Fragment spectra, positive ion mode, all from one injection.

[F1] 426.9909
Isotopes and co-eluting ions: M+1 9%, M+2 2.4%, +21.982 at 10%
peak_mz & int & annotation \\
119.0114 & 105 & C5H4NaO2+ \\
120.0447 & 169 &  \\
120.9667 & 270 &  \\
135.0174 & 56 & C4H4N2NaO2+ \\
136.0628 & 106 &  \\
138.0546 & 57 & C7H8NO2+ \\
166.0507 & 140 & C8H8NO3+ \\
180.9046 & 160 &  \\
184.0605 & 100 & C8H10NO4+ \\
198.9728 & 54 &  \\
200.9330 & 1000 &  \\
206.0418 & 71 &  \\
216.9884 & 215 & C5H7NaO6P+ \\
227.0663 & 69 & C9H11N2O5+ \\
232.9584 & 115 &  \\
234.9986 & 184 & C5H9NaO7P+ \\
249.0492 & 544 &  \\
254.9427 & 55 &  \\
267.0598 & 65 &  \\
282.0935 & 43 &  \\
286.0126 & 51 &  \\
296.9556 & 64 & C5H8NaO9P2+ \\
304.0196 & 46 & C8H12NNaO8P+ \\
329.0068 & 45 &  \\
329.0148 & 224 & C9H11N2NaO8P+ loss of H3PO4 \\
347.0248 & 745 &  \\
348.0273 & 45 &  \\
426.9894 & 60 & C9H14N2NaO12P2+ (precursor) \\
-> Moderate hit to Uridine 5'-diphosphate, O=c1nc(O)ccn1C1OC(COP(=O)(O)OP(=O)(O)O)C(O)C1O; C9H14N2O12P2 as [M+Na]+. The formula is firmer than the structure. RT = 11.3 min Energy setting: 15.

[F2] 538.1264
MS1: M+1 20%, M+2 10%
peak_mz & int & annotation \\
109.0769 & 42 & C6H9N2+ \\
139.0330 & 42 & C6H7N2S+ \\
153.0666 & 47 & C7H9N2O2+ \\
155.0822 & 67 & C7H11N2O2+ \\
185.0386 & 294 &  \\
199.0720 & 67 & C8H11N2O4+ \\
231.0438 & 1000 & C8H11N2O4S+ \\
232.0465 & 94 &  \\
233.0406 & 43 & C7H9N2O7+ \\
265.0307 & 73 & C7H9N2O9+ \\
538.1257 & 45 & C18H28N5O10S2+ (precursor) \\
-> C18H28N5O10S2+; most likely C18H27N5O10S2 as [M+H]+. No structure assigned. RT = 12.6 min Energy setting: 15.

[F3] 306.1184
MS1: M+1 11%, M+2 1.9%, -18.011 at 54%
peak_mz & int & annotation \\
106.0679 & 153 &  \\
108.0442 & 217 & C6H6NO+ \\
109.0283 & 243 & C6H5O2+ \\
110.0624 & 186 &  \\
112.0409 & 474 &  \\
116.0177 & 223 &  \\
122.0607 & 217 & C7H8NO+ \\
124.9372 & 233 &  \\
126.0560 & 536 & C6H8NO2+ \\
130.0512 & 480 & C5H8NO3+ \\
138.0563 & 351 & C7H8NO2+ \\
140.0701 & 211 &  \\
142.9480 & 458 &  \\
144.0660 & 492 & C6H10NO3+ \\
156.0656 & 390 & C7H10NO3+ \\
162.0512 & 171 &  \\
164.0701 & 188 &  \\
168.0640 & 214 &  \\
174.0766 & 187 & C7H12NO4+ \\
192.0640 & 221 &  \\
208.0589 & 322 &  \\
210.0746 & 204 &  \\
228.0869 & 314 & C10H14NO5+ loss of C2H6O3 \\
240.0886 & 1000 & C11H14NO5+ loss of CH6O3 \\
241.0933 & 202 &  \\
270.1010 & 190 &  \\
288.1108 & 454 &  \\
306.1164 & 204 & C12H20NO8+ (precursor) \\
-> The ion is C12H20NO8+. RT = 12.0 min Energy setting: 15.
Structure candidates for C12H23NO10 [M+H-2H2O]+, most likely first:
O=C(CNC1C(O)OC(CO)C(O)C1O)C(O)C(O)C(O)CO, p=0.11
not listed, p=0.89

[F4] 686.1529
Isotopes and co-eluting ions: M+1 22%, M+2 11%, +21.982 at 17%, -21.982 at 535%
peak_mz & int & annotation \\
259.0186 & 96 &  \\
278.0750 & 120 &  \\
285.0707 & 99 &  \\
315.0809 & 510 &  \\
316.0845 & 63 &  \\
317.0777 & 46 &  \\
333.0912 & 153 &  \\
347.0815 & 161 &  \\
357.0666 & 46 &  \\
402.1121 & 47 &  \\
403.0716 & 182 &  \\
413.0571 & 320 &  \\
429.1237 & 133 &  \\
459.1345 & 689 &  \\
460.1360 & 138 &  \\
461.1342 & 71 &  \\
476.1245 & 116 &  \\
477.1418 & 92 &  \\
486.1071 & 48 &  \\
557.1105 & 624 &  \\
558.1130 & 124 &  \\
559.1052 & 55 & C33H18F2N2O3P+ \\
570.1655 & 48 &  \\
588.1768 & 585 & C36H20F2N7+ loss of H3PO4 \\
589.1785 & 151 &  \\
590.1713 & 64 &  \\
668.1407 & 114 & C36H21F2N7O3P+ loss of H2O \\
686.1526 & 1000 & C36H23F2N7O4P+ (precursor) \\
-> Formula only (level 4): C36H22F2N7O4P, [M+H]+. RT = 12.0 min Energy setting: 15.

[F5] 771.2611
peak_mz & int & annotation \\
110.0714 & 10 &  \\
120.0815 & 11 &  \\
226.0717 & 16 &  \\
231.0467 & 15 &  \\
347.0931 & 15 & C21H15O5+ \\
388.1260 & 17 & C16H22NO10+ \\
447.1532 & 15 & C19H27O12+ \\
550.1730 & 203 &  \\
551.1774 & 35 &  \\
568.1865 & 24 & C20H35NNaO16+ \\
670.2122 & 35 &  \\
671.2284 & 8 &  \\
710.6071 & 10 &  \\
729.2612 & 17 &  \\
753.2540 & 44 & C28H46N2NaO20+ loss of H2O \\
765.4374 & 10 &  \\
771.2619 & 1000 & C28H48N2NaO21+ (precursor) \\
-> C28H48N2O21, [M+Na]+: Glycan Man2a or an isomer (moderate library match). CC(=O)NC1C(O)OC(CO)C(OC2OC(CO)C(OC3OC(COC4OC(CO)C(O)C(O)C4O)C(O)C(O)C3O)C(O)C2NC(C)=O)C1O. RT = 13.1 min Energy setting: 15.

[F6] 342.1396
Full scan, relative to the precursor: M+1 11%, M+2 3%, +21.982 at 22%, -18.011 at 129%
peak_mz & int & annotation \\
108.0447 & 219 & C6H6NO+ \\
109.0296 & 171 & C6H5O2+ \\
110.0611 & 232 & C6H8NO+ \\
112.0392 & 178 & C5H6NO2+ \\
112.0512 & 115 &  \\
114.0554 & 110 & C5H8NO2+ \\
115.0397 & 123 & C5H7O3+ \\
122.0608 & 168 & C7H8NO+ \\
126.0535 & 175 &  \\
126.0576 & 163 &  \\
127.0398 & 278 & C6H7O3+ \\
134.0331 & 125 &  \\
138.0553 & 216 & C7H8NO2+ \\
144.0667 & 744 & C6H10NO3+ \\
150.0543 & 136 &  \\
156.0667 & 345 & C7H10NO3+ \\
162.0548 & 108 & C9H8NO2+ \\
162.0766 & 628 & C6H12NO4+ \\
174.0768 & 223 & C7H12NO4+ \\
186.0771 & 399 & C8H12NO4+ \\
204.0862 & 252 &  \\
222.0789 & 157 &  \\
240.0874 & 1000 & C11H14NO5+ \\
240.2325 & 115 &  \\
241.0892 & 134 &  \\
288.1081 & 817 & C12H18NO7+ loss of 3 H2O \\
306.1183 & 955 &  \\
307.1211 & 131 &  \\
-> C12H24NO10+; most likely C12H23NO10 as [M+H]+. No structure assigned. RT = 12.1 min Energy setting: 15.
Structure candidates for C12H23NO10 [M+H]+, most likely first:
O=C(CNC1C(O)OC(CO)C(O)C1O)C(O)C(O)C(O)CO, p=0.10
O=CC(NCC(=O)C(O)C(O)C(O)CO)C(O)C(O)C(O)CO (in silico), p=0.06
not listed, p=0.84

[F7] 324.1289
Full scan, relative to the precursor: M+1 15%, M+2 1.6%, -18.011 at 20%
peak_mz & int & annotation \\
102.0552 & 99 & C4H8NO2+ \\
104.0481 & 63 &  \\
108.0422 & 74 &  \\
108.0466 & 87 &  \\
109.0295 & 142 & C6H5O2+ \\
111.0455 & 65 &  \\
115.0398 & 234 & C5H7O3+ \\
116.0714 & 68 & C5H10NO2+ \\
123.0577 & 77 &  \\
125.0205 & 87 &  \\
126.0271 & 77 &  \\
126.0536 & 86 &  \\
126.0574 & 151 &  \\
127.0323 & 504 &  \\
127.0410 & 190 &  \\
128.0712 & 61 & C6H10NO2+ \\
141.0678 & 93 &  \\
144.0665 & 1000 & C6H10NO3+ \\
153.0679 & 81 &  \\
156.0682 & 63 &  \\
162.0771 & 676 & C6H12NO4+ \\
186.0782 & 97 &  \\
186.1042 & 224 &  \\
212.1302 & 79 &  \\
222.0776 & 119 & C11H12NO4+ \\
240.0846 & 92 &  \\
267.0908 & 68 &  \\
288.1108 & 92 &  \\
-> The ion is C12H22NO9+. RT = 11.0 min Energy setting: 15.

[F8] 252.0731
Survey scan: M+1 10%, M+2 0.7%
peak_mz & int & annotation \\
118.0421 & 49 &  \\
119.0368 & 265 & C7H5NO+• \\
120.0421 & 70 &  \\
121.0509 & 170 &  \\
124.0392 & 62 & C6H6NO2+ \\
135.0560 & 82 & C7H7N2O+ \\
135.0644 & 152 &  \\
135.0688 & 228 &  \\
136.0620 & 183 &  \\
136.0665 & 45 &  \\
137.0726 & 77 &  \\
148.0622 & 197 & C6H6N5+ \\
160.0616 & 183 &  \\
162.0784 & 1000 & C7H8N5+ loss of C2H2O4 \\
163.0778 & 101 &  \\
163.0833 & 44 &  \\
164.0937 & 106 & C7H10N5+ loss of C2O4 \\
165.1052 & 81 &  \\
188.0575 & 151 & C8H6N5O+ loss of CH2O2 + H2O \\
189.0621 & 50 &  \\
192.0496 & 195 &  \\
192.0544 & 81 &  \\
234.0624 & 93 & C9H8N5O3+ loss of H2O \\
-> C9H10N5O4+; most likely C9H9N5O4 as [M+H]+. No structure assigned. RT = 12.3 min Energy setting: 15.
Structure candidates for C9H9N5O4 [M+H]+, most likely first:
2-(9H-purin-6-ylamino)butanedioic acid, O=C(O)CC(Nc1ncnc2[nH]cnc12)C(=O)O, p=0.48
O=C(O)CC(N=c1ncnc2[nH][nH]cc1-2)C(=O)O (in silico), p=0.04
not listed, p=0.48

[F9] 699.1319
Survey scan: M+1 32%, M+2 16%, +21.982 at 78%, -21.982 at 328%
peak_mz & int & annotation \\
123.0799 & 283 &  \\
136.0628 & 298 &  \\
189.0248 & 326 &  \\
225.0238 & 59 &  \\
254.9828 & 75 & C4HF2N4O7+ \\
259.0677 & 100 &  \\
285.0466 & 80 &  \\
301.0439 & 70 &  \\
334.0878 & 58 &  \\
342.0674 & 101 &  \\
360.0777 & 736 &  \\
361.0787 & 116 &  \\
370.0649 & 78 &  \\
384.0273 & 57 &  \\
392.0496 & 262 &  \\
392.0588 & 58 &  \\
394.0631 & 99 &  \\
395.0675 & 60 &  \\
426.0269 & 59 &  \\
426.0381 & 353 &  \\
427.0365 & 56 &  \\
428.0418 & 155 &  \\
570.0884 & 387 &  \\
571.0875 & 82 &  \\
571.0979 & 66 &  \\
572.0876 & 54 &  \\
681.1207 & 98 & C31H16F3N10O6+ loss of H2O \\
699.1325 & 1000 & C31H18F3N10O7+ (precursor) \\
-> Best formula C31H17F3N10O7 as [M+H]+; not identified further. RT = 11.8 min Energy setting: 15.

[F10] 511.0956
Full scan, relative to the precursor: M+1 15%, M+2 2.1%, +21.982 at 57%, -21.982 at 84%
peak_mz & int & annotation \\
112.0520 & 56 &  \\
134.0329 & 169 & C4H5N3NaO+ \\
136.0625 & 296 &  \\
137.0656 & 42 &  \\
146.9822 & 535 & C2H5NaO4P+ \\
166.0618 & 43 &  \\
206.0556 & 157 & C5H14NNaO4P+ \\
226.0838 & 83 &  \\
226.9482 & 1000 &  \\
268.0110 & 101 &  \\
286.0190 & 82 &  \\
322.9683 & 49 &  \\
328.0307 & 127 &  \\
452.0157 & 49 &  \\
452.0241 & 114 & C11H17N3NaO11P2+ loss of C3H9N \\
511.0966 & 145 & C14H26N4NaO11P2+ (precursor) \\
-> Formula C14H26N4O11P2, ion [M+Na]+. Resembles Citicoline (C[N+](C)(C)CCOP(=O)(O)OP(=O)([O-])OCC1OC(n2ccc(=N)nc2O)C(O)C1O) but not peak for peak; possibly an isomer. RT = 11.9 min Energy setting: 15.

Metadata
Acquired on: Waters SYNAPT G2-S
